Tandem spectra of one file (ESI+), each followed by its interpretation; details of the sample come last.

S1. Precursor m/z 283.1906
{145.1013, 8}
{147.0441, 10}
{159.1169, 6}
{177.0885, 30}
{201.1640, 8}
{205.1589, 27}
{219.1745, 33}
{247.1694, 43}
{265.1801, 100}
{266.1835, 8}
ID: Ion C16H27O4+, likely [M+H]+ of C16H26O4; structure open. Estimated probability 0.96. RT = 4.6 min.
Peak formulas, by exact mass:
265.1801 C16H25O3+ (loss of H2O)
247.1694 C16H23O2+ (loss of 2 H2O)
219.1745 C15H23O+ (loss of CH2O2 + H2O)
205.1589 C14H21O+ (loss of C2H6O3)
201.1640 C15H21+ (loss of CH6O4)
147.0441 C9H7O2+
145.1013 C11H13+

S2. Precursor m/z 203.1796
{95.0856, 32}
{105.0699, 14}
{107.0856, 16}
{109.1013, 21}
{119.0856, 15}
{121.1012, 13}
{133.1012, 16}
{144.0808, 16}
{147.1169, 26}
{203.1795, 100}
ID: Ion formula C15H23+; adduct and structure open. Estimated probability 1.00. RT = 4.7 min.
Peak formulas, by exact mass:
203.1795 C15H23+ precursor
147.1169 C11H15+ (loss of C4H8)
119.0856 C9H11+ (loss of C6H12)
109.1013 C8H13+ (loss of C7H10)
107.0856 C8H11+ (loss of C7H12)
105.0699 C8H9+ (loss of C7H14)
95.0856 C7H11+

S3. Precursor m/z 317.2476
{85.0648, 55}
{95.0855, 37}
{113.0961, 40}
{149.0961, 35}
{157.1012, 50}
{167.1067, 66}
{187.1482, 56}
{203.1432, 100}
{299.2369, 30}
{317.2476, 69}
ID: Ion formula C21H33O2+; adduct and structure open. Estimated probability 1.00. RT = 4.7 min.
Peak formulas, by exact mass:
317.2476 C21H33O2+ precursor
299.2369 C21H31O+ (loss of H2O)
203.1432 C14H19O+
187.1482 C14H19+
167.1067 C10H15O2+
157.1012 C12H13+
149.0961 C10H13O+
113.0961 C7H13O+
95.0855 C7H11+
85.0648 C5H9O+

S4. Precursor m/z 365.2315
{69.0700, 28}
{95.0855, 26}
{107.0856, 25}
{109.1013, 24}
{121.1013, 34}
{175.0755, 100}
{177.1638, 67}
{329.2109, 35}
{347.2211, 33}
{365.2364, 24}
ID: Ion formula C21H33O5+; adduct and structure open. Estimated probability 1.00. RT = 4.7 min.
Peak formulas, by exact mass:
365.2364 C21H33O5+ precursor
347.2211 C21H31O4+ (loss of H2O)
329.2109 C21H29O3+ (loss of 2 H2O)
177.1638 C13H21+
175.0755 C11H11O2+
109.1013 C8H13+
107.0856 C8H11+
95.0855 C7H11+
69.0700 C5H9+

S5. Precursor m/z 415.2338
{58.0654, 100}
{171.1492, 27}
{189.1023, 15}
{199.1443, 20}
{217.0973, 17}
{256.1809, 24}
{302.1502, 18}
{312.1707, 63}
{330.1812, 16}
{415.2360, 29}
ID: Level 2: Tentoxin | C22H30N4O4 | [M+H]+ | C1(=O)C(CC(C)C)NC(=O)C(C)N(C)C(=O)CNC(=O)C(=Cc2ccccc2)N1C A positional isomer or stereoisomer could give the same spectrum. (Organic acids and derivatives > Carboxylic acids and derivatives). RT = 4.7 min.
Peak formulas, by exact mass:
415.2360 C22H31N4O4+ precursor
330.1812 C18H24N3O3+ (loss of C4H7NO)
312.1707 C18H22N3O2+
302.1502 C16H20N3O3+
256.1809 C16H22N3+
217.0973 C12H13N2O2+
199.1443 C10H19N2O2+
189.1023 C11H13N2O+
171.1492 C9H19N2O+
58.0654 C3H8N+

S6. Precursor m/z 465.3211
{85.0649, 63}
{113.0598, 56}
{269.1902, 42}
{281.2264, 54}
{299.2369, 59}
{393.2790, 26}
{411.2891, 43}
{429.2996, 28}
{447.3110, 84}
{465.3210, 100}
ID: Ion formula C27H45O6+; adduct and structure open. Class: Steroids and steroid derivatives. Estimated probability 1.00. RT = 4.7 min.
Peak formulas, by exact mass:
465.3210 C27H45O6+ precursor
447.3110 C27H43O5+ (loss of H2O)
429.2996 C27H41O4+ (loss of 2 H2O)
411.2891 C27H39O3+ (loss of 3 H2O)
393.2790 C27H37O2+ (loss of H8O4)
299.2369 C21H31O+
113.0598 C6H9O2+
85.0649 C5H9O+

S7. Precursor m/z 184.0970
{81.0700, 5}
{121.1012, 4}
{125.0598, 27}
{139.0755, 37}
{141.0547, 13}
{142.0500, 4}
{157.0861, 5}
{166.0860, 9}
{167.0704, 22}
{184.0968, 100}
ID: Ion C9H14NO3+, likely [M+H]+ of C9H13NO3; structure open. Estimated probability 0.93. RT = 4.7 min.
Candidates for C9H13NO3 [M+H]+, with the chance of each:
20% 3-Aipta, CC(=O)C1=C(O)C(C(C)C)NC1=O
80% not listed
Peak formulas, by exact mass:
184.0968 C9H14NO3+ precursor
167.0704 C9H11O3+ (loss of NH3)
166.0860 C9H12NO2+ (loss of H2O)
157.0861 C8H13O3+ (loss of HCN)
142.0500 C6H8NO3+ (loss of C3H6)
141.0547 C7H9O3+ (loss of C2H5N)
139.0755 C8H11O2+ (loss of CH3NO)
125.0598 C7H9O2+ (loss of C2H5NO)
81.0700 C6H9+

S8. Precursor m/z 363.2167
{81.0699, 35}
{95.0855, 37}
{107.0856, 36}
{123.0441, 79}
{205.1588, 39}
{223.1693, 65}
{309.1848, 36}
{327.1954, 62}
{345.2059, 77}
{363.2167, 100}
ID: Ion C21H31O5+, likely [M+H]+ of C21H30O5; structure open. Class: Prenol lipids. Estimated probability 0.97. RT = 4.7 min.
Candidates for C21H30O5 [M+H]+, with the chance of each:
8% Tricycloalternarene K, CC(CCCC(C)C1=CCC2(C)OC3=C(CC12)C(=O)CCC3O)C(=O)O
4% CC(CCCC(C)C1=CCC2(C)OC3=C(CC12)C(=O)C(O)CC3)C(=O)O
3% CC(C=O)=CCCC(C)C1=CCC(C)(O)C1CC1=C(O)CCC(O)C1=O
85% not listed
Peak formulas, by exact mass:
363.2167 C21H31O5+ precursor
345.2059 C21H29O4+ (loss of H2O)
327.1954 C21H27O3+ (loss of 2 H2O)
309.1848 C21H25O2+ (loss of 3 H2O)
223.1693 C14H23O2+
205.1588 C14H21O+
123.0441 C7H7O2+
107.0856 C8H11+
95.0855 C7H11+
81.0699 C6H9+

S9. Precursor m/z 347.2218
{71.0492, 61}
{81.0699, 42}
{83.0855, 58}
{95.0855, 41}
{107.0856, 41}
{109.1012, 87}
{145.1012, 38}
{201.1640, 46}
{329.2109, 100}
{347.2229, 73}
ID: Ion formula C21H31O4+; adduct and structure open. Estimated probability 1.00. RT = 4.8 min.
Peak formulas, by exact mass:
347.2229 C21H31O4+ precursor
329.2109 C21H29O3+ (loss of H2O)
201.1640 C15H21+
145.1012 C11H13+
109.1012 C8H13+
107.0856 C8H11+
95.0855 C7H11+
83.0855 C6H11+
81.0699 C6H9+
71.0492 C4H7O+

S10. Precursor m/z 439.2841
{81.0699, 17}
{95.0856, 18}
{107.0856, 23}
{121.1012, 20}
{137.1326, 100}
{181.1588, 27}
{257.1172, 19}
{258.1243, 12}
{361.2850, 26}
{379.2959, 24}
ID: Ion formula C28H39O4+; adduct and structure open. Estimated probability 0.97. RT = 4.8 min.
Peak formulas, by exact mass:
258.1243 C16H18O3+•
257.1172 C16H17O3+
181.1588 C12H21O+
137.1326 C10H17+
107.0856 C8H11+
95.0856 C7H11+
81.0699 C6H9+

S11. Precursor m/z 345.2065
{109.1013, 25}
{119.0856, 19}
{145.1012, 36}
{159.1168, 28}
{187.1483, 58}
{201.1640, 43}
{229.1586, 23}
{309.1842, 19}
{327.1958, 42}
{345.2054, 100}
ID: Ion formula C21H29O4+; adduct and structure open. Estimated probability 1.00. RT = 4.8 min.
Peak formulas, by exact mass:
345.2054 C21H29O4+ precursor
327.1958 C21H27O3+ (loss of H2O)
309.1842 C21H25O2+ (loss of 2 H2O)
229.1586 C16H21O+
201.1640 C15H21+
187.1483 C14H19+
159.1168 C12H15+
145.1012 C11H13+
119.0856 C9H11+
109.1013 C8H13+

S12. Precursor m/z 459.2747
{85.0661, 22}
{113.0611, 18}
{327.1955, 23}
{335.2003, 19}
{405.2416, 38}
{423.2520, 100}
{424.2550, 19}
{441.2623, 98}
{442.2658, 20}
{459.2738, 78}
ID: Ion formula C27H39O6+; adduct and structure open. Class: Steroids and steroid derivatives. Estimated probability 0.99. RT = 4.8 min.
Peak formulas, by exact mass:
459.2738 C27H39O6+ precursor
441.2623 C27H37O5+ (loss of H2O)
423.2520 C27H35O4+ (loss of 2 H2O)
405.2416 C27H33O3+ (loss of 3 H2O)
327.1955 C21H27O3+

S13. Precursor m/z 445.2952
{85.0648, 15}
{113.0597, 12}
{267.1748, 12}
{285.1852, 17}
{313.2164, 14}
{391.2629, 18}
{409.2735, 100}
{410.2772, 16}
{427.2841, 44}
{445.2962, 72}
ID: Ion formula C27H41O5+; adduct and structure open. Estimated probability 1.00. RT = 4.8 min.
Peak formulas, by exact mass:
445.2962 C27H41O5+ precursor
427.2841 C27H39O4+ (loss of H2O)
409.2735 C27H37O3+ (loss of 2 H2O)
391.2629 C27H35O2+ (loss of 3 H2O)
313.2164 C21H29O2+
285.1852 C19H25O2+
267.1748 C19H23O+
113.0597 C6H9O2+
85.0648 C5H9O+

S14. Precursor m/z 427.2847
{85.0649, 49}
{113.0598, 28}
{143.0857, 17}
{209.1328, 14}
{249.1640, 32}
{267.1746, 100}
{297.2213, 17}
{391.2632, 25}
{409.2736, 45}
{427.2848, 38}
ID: Ion formula C27H39O4+; adduct and structure open. Class: Steroids and steroid derivatives. Estimated probability 0.99. RT = 4.9 min.
Peak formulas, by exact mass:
427.2848 C27H39O4+ precursor
409.2736 C27H37O3+ (loss of H2O)
391.2632 C27H35O2+ (loss of 2 H2O)
297.2213 C21H29O+
267.1746 C19H23O+
249.1640 C19H21+
209.1328 C16H17+
143.0857 C11H11+
113.0598 C6H9O2+
85.0649 C5H9O+

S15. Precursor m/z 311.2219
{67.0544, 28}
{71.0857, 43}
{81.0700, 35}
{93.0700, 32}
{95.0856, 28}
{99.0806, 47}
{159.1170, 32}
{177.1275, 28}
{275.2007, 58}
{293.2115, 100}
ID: Ion formula C18H31O4+; adduct and structure open. Estimated probability 1.00. RT = 4.9 min.
Peak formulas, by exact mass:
293.2115 C18H29O3+ (loss of H2O)
275.2007 C18H27O2+ (loss of 2 H2O)
177.1275 C12H17O+
159.1170 C12H15+
99.0806 C6H11O+
95.0856 C7H11+
93.0700 C7H9+
81.0700 C6H9+
71.0857 C5H11+
67.0544 C5H7+

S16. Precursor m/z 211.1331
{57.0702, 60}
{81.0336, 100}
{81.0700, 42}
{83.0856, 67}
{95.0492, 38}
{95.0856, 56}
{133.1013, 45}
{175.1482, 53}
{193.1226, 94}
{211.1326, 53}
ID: Ion formula C12H19O3+; adduct and structure open. Estimated probability 1.00. RT = 4.9 min.
Peak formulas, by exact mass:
211.1326 C12H19O3+ precursor
193.1226 C12H17O2+ (loss of H2O)
95.0856 C7H11+
95.0492 C6H7O+
83.0856 C6H11+
81.0700 C6H9+
81.0336 C5H5O+
57.0702 C4H9+

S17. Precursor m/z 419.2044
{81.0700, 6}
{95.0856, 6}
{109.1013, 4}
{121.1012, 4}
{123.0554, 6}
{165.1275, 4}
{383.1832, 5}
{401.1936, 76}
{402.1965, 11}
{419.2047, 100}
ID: Ion C21H32NaO7+, likely [M+Na]+ of C21H32O7; structure open. Estimated probability 0.94. RT = 4.9 min.
Peak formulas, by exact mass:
419.2047 C21H32NaO7+ precursor
401.1936 C21H30NaO6+ (loss of H2O)
165.1275 C11H17O+
109.1013 C8H13+
95.0856 C7H11+
81.0700 C6H9+

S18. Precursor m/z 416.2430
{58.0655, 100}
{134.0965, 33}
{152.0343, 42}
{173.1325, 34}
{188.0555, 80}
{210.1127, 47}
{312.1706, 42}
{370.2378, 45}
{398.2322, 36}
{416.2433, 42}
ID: Ion C24H34NO5+, likely [M+H]+ of C24H33NO5; structure open. Estimated probability 0.95. RT = 4.9 min.
Peak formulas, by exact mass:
416.2433 C24H34NO5+ precursor
398.2322 C24H32NO4+ (loss of H2O)
370.2378 C23H32NO3+ (loss of CH2O2)
210.1127 C11H16NO3+
188.0555 C7H10NO5+
173.1325 C13H17+
152.0343 C7H6NO3+
134.0965 C9H12N+
58.0655 C3H8N+

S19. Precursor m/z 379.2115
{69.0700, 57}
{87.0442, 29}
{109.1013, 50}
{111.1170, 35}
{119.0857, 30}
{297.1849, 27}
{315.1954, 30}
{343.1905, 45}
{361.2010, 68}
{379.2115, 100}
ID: Ion formula C21H31O6+; adduct and structure open. Estimated probability 0.99. RT = 4.9 min.
Peak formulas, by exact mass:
379.2115 C21H31O6+ precursor
361.2010 C21H29O5+ (loss of H2O)
343.1905 C21H27O4+ (loss of 2 H2O)
315.1954 C20H27O3+ (loss of CH2O2 + H2O)
297.1849 C20H25O2+ (loss of CH6O4)
119.0857 C9H11+
111.1170 C8H15+
109.1013 C8H13+
87.0442 C4H7O2+
69.0700 C5H9+

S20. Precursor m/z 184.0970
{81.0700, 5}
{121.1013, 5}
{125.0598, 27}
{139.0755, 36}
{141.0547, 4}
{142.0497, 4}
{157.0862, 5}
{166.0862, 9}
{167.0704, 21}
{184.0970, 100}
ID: Ion C9H14NO3+, likely [M+H]+ of C9H13NO3; structure open. Estimated probability 0.91. RT = 4.9 min.
Candidates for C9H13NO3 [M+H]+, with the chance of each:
15% 3-Aipta, CC(=O)C1=C(O)C(C(C)C)NC1=O
85% not listed
Peak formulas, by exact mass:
184.0970 C9H14NO3+ precursor
167.0704 C9H11O3+ (loss of NH3)
166.0862 C9H12NO2+ (loss of H2O)
157.0862 C8H13O3+ (loss of HCN)
142.0497 C6H8NO3+ (loss of C3H6)
141.0547 C7H9O3+ (loss of C2H5N)
139.0755 C8H11O2+ (loss of CH3NO)
125.0598 C7H9O2+ (loss of C2H5NO)
81.0700 C6H9+

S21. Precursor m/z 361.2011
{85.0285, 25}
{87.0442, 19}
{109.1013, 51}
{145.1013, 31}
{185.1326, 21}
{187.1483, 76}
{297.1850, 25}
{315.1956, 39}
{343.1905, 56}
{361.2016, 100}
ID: Ion formula C21H29O5+; adduct and structure open. Estimated probability 1.00. RT = 4.9 min.
Peak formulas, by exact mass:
361.2016 C21H29O5+ precursor
343.1905 C21H27O4+ (loss of H2O)
315.1956 C20H27O3+ (loss of CH2O2)
297.1850 C20H25O2+ (loss of CH2O2 + H2O)
187.1483 C14H19+
185.1326 C14H17+
145.1013 C11H13+
109.1013 C8H13+
87.0442 C4H7O2+
85.0285 C4H5O2+

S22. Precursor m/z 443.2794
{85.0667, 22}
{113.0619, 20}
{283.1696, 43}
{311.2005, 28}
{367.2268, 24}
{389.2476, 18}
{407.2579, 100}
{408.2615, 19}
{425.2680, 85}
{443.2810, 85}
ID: Ion formula C27H39O5+; adduct and structure open. Estimated probability 1.00. RT = 4.9 min.
Peak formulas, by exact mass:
443.2810 C27H39O5+ precursor
425.2680 C27H37O4+ (loss of H2O)
407.2579 C27H35O3+ (loss of 2 H2O)
389.2476 C27H33O2+ (loss of 3 H2O)
367.2268 C24H31O3+ (loss of C3H8O2)
311.2005 C21H27O2+
283.1696 C19H23O2+

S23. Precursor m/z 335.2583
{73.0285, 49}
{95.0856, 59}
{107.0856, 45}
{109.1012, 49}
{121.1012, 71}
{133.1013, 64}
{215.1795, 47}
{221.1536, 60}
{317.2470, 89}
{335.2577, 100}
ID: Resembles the [M+H-2H2O]+ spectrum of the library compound (CC1CCC2(CO)C(C(=O)O)=CCCC2C1(C)CCC(CO)CCO, m/z 319.2268); the precursor differs by +CH4. That gives C21H35O3+. Treat the relationship as a lead only. RT = 5.0 min.
Peak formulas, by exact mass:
335.2577 C21H35O3+ precursor
317.2470 C21H33O2+ (loss of H2O)
215.1795 C16H23+
109.1012 C8H13+
107.0856 C8H11+
95.0856 C7H11+

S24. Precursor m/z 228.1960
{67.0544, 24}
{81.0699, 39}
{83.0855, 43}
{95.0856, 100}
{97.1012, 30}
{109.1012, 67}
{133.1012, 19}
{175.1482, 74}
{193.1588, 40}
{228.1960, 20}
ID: Ion formula C13H26NO2+; adduct and structure open. Class: Fatty Acyls. Estimated probability 1.00. RT = 5.0 min.
Peak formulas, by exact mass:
228.1960 C13H26NO2+ precursor
193.1588 C13H21O+ (loss of H2O + NH3)
175.1482 C13H19+ (loss of 2 H2O + NH3)
109.1012 C8H13+
97.1012 C7H13+
95.0856 C7H11+
83.0855 C6H11+
81.0699 C6H9+
67.0544 C5H7+

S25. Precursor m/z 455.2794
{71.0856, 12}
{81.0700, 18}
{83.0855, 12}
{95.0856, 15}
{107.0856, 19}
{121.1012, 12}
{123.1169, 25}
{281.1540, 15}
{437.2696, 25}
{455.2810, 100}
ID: Precursor ion composition C28H39O5+; no structure assigned. RT = 5.0 min.
Peak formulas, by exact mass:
455.2810 C28H39O5+ precursor
437.2696 C28H37O4+ (loss of H2O)
281.1540 C19H21O2+
107.0856 C8H11+
95.0856 C7H11+
83.0855 C6H11+
81.0700 C6H9+
71.0856 C5H11+

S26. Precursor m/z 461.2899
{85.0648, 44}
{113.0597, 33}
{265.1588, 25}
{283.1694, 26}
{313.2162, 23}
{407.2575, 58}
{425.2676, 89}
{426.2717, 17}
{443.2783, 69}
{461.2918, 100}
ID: Ion formula C27H41O6+; adduct and structure open. Estimated probability 1.00. RT = 5.0 min.
Peak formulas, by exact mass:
461.2918 C27H41O6+ precursor
443.2783 C27H39O5+ (loss of H2O)
425.2676 C27H37O4+ (loss of 2 H2O)
407.2575 C27H35O3+ (loss of 3 H2O)
313.2162 C21H29O2+
283.1694 C19H23O2+
113.0597 C6H9O2+
85.0648 C5H9O+

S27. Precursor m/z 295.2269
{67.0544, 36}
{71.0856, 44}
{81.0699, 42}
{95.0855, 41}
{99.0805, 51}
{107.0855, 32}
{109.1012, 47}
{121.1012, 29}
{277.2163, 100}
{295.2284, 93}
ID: Ion formula C18H31O3+; adduct and structure open. Class: Fatty Acyls. Estimated probability 1.00. RT = 5.0 min.
Peak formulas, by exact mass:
295.2284 C18H31O3+ precursor
277.2163 C18H29O2+ (loss of H2O)
109.1012 C8H13+
107.0855 C8H11+
99.0805 C6H11O+
95.0855 C7H11+
81.0699 C6H9+
71.0856 C5H11+
67.0544 C5H7+

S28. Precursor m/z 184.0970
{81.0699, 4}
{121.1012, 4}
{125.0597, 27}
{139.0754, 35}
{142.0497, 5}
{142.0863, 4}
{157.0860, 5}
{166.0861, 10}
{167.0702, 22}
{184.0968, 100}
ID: Ion C9H14NO3+, likely [M+H]+ of C9H13NO3; structure open. Estimated probability 0.91. RT = 5.1 min.
Candidates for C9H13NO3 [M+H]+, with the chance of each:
15% 3-Aipta, CC(=O)C1=C(O)C(C(C)C)NC1=O
85% not listed
Peak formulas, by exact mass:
184.0968 C9H14NO3+ precursor
167.0702 C9H11O3+ (loss of NH3)
166.0861 C9H12NO2+ (loss of H2O)
157.0860 C8H13O3+ (loss of HCN)
142.0863 C7H12NO2+ (loss of C2H2O)
142.0497 C6H8NO3+ (loss of C3H6)
139.0754 C8H11O2+ (loss of CH3NO)
125.0597 C7H9O2+ (loss of C2H5NO)
81.0699 C6H9+

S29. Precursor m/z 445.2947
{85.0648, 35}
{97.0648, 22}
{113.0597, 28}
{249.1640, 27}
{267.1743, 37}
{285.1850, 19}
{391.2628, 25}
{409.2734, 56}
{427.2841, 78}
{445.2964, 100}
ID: Ion formula C27H41O5+; adduct and structure open. Class: Steroids and steroid derivatives. Estimated probability 1.00. RT = 5.1 min.
Peak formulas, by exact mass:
445.2964 C27H41O5+ precursor
427.2841 C27H39O4+ (loss of H2O)
409.2734 C27H37O3+ (loss of 2 H2O)
391.2628 C27H35O2+ (loss of 3 H2O)
285.1850 C19H25O2+
267.1743 C19H23O+
113.0597 C6H9O2+
97.0648 C6H9O+
85.0648 C5H9O+

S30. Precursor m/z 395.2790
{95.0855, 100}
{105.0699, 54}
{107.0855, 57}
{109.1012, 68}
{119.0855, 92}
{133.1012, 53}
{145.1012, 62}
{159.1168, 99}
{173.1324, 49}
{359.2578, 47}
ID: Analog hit: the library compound | CC1CCC2(CO)C(C(=O)O)=CCCC2C1(C)CCC(CO)CCO | [M+H-H2O]+ | delta +58.0419 | +C3H6O. Ion formula C23H39O5+. Treat the relationship as a lead only. RT = 5.2 min.
Peak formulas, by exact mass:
359.2578 C23H35O3+ (loss of 2 H2O)
173.1324 C13H17+
159.1168 C12H15+
145.1012 C11H13+
119.0855 C9H11+
109.1012 C8H13+
107.0855 C8H11+
105.0699 C8H9+
95.0855 C7H11+

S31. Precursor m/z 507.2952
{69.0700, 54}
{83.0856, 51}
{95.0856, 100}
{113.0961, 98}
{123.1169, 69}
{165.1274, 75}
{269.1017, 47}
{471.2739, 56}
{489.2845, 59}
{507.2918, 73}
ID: Unknown. RT = 5.2 min

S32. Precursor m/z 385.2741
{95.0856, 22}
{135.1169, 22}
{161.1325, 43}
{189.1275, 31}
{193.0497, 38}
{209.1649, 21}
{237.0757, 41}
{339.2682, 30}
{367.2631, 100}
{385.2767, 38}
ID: Ion formula C25H37O3+; adduct and structure open. Class: Steroids and steroid derivatives. Estimated probability 1.00. RT = 5.2 min.
Peak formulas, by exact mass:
385.2767 C25H37O3+ precursor
367.2631 C25H35O2+ (loss of H2O)
339.2682 C24H35O+ (loss of CH2O2)
189.1275 C13H17O+
161.1325 C12H17+
135.1169 C10H15+
95.0856 C7H11+

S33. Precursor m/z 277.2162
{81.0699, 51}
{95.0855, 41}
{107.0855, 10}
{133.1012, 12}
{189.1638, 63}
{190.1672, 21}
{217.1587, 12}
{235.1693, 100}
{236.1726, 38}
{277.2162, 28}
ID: Ion formula C18H29O2+; adduct and structure open. Estimated probability 1.00. RT = 5.2 min.
Peak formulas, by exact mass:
277.2162 C18H29O2+ precursor
235.1693 C15H23O2+ (loss of C3H6)
217.1587 C15H21O+ (loss of C3H8O)
189.1638 C14H21+ (loss of C4H8O2)
107.0855 C8H11+
95.0855 C7H11+
81.0699 C6H9+

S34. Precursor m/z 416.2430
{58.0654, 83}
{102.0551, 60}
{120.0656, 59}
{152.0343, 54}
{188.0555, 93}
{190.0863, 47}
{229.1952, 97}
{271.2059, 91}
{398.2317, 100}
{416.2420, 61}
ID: Ion formula C24H34NO5+; adduct and structure open. Estimated probability 0.99. RT = 5.3 min.
Peak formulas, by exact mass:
416.2420 C24H34NO5+ precursor
398.2317 C24H32NO4+ (loss of H2O)
271.2059 C19H27O+
229.1952 C17H25+
190.0863 C11H12NO2+
188.0555 C7H10NO5+
152.0343 C7H6NO3+
120.0656 C4H10NO3+
102.0551 C4H8NO2+
58.0654 C3H8N+

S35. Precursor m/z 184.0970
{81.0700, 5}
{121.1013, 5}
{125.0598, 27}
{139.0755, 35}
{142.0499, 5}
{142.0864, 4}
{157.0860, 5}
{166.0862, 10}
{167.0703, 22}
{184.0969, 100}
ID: Ion C9H14NO3+, likely [M+H]+ of C9H13NO3; structure open. Estimated probability 0.91. RT = 5.3 min.
Candidates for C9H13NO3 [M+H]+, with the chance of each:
15% 3-Aipta, CC(=O)C1=C(O)C(C(C)C)NC1=O
85% not listed
Peak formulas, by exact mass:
184.0969 C9H14NO3+ precursor
167.0703 C9H11O3+ (loss of NH3)
166.0862 C9H12NO2+ (loss of H2O)
157.0860 C8H13O3+ (loss of HCN)
142.0864 C7H12NO2+ (loss of C2H2O)
142.0499 C6H8NO3+ (loss of C3H6)
139.0755 C8H11O2+ (loss of CH3NO)
125.0598 C7H9O2+ (loss of C2H5NO)
81.0700 C6H9+

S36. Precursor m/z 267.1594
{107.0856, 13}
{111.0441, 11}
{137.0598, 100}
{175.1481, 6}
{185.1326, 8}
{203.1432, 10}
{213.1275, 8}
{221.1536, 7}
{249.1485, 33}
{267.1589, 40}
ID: Ion formula C15H23O4+; adduct and structure open. Estimated probability 1.00. RT = 5.3 min.
Peak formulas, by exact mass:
267.1589 C15H23O4+ precursor
249.1485 C15H21O3+ (loss of H2O)
221.1536 C14H21O2+ (loss of CH2O2)
213.1275 C15H17O+ (loss of 3 H2O)
203.1432 C14H19O+ (loss of CH2O2 + H2O)
185.1326 C14H17+ (loss of CH6O4)
175.1481 C13H19+ (loss of C2H4O4)
137.0598 C8H9O2+
111.0441 C6H7O2+
107.0856 C8H11+

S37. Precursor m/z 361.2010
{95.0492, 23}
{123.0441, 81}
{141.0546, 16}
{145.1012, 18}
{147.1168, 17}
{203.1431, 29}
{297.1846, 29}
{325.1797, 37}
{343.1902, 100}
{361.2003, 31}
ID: Ion formula C21H29O5+; adduct and structure open. Class: Prenol lipids. Estimated probability 1.00. RT = 5.3 min.
Peak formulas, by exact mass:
361.2003 C21H29O5+ precursor
343.1902 C21H27O4+ (loss of H2O)
325.1797 C21H25O3+ (loss of 2 H2O)
297.1846 C20H25O2+ (loss of CH2O2 + H2O)
203.1431 C14H19O+
147.1168 C11H15+
145.1012 C11H13+
141.0546 C7H9O3+
123.0441 C7H7O2+
95.0492 C6H7O+

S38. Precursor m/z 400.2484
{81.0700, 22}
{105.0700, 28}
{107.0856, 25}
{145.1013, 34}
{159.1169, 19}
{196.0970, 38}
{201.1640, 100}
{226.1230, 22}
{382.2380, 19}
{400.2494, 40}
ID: Tentative: Altersetin (C24H33NO4, [M+H]+), CC=CC=CC1C=CC2CC(C)CCC2C1(C)C(O)=C1C(=O)C(C(C)O)N=C1O, or a close isomer. The isomer CC=CC=CC1C=CC2CC(C)CCC2C1(C)C(=O)c1c(O)[nH]c(C(C)O)c1O fits about as well. (Organoheterocyclic compounds / Pyrrolines). RT = 5.3 min.
Peak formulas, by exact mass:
400.2494 C24H34NO4+ precursor
382.2380 C24H32NO3+ (loss of H2O)
201.1640 C15H21+
196.0970 C10H14NO3+
159.1169 C12H15+
145.1013 C11H13+
107.0856 C8H11+
105.0700 C8H9+
81.0700 C6H9+

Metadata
Sample origin: Alternaria
MS platform: Q Exactive
Preparation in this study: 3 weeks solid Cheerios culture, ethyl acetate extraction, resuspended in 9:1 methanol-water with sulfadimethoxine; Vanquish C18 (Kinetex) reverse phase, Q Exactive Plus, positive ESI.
Material: fungal culture extract
Method: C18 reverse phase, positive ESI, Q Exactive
Time: 3 weeks
Extract: ethyl acetate
Study: Chemical and Genetic Fungal Diversity
Accession: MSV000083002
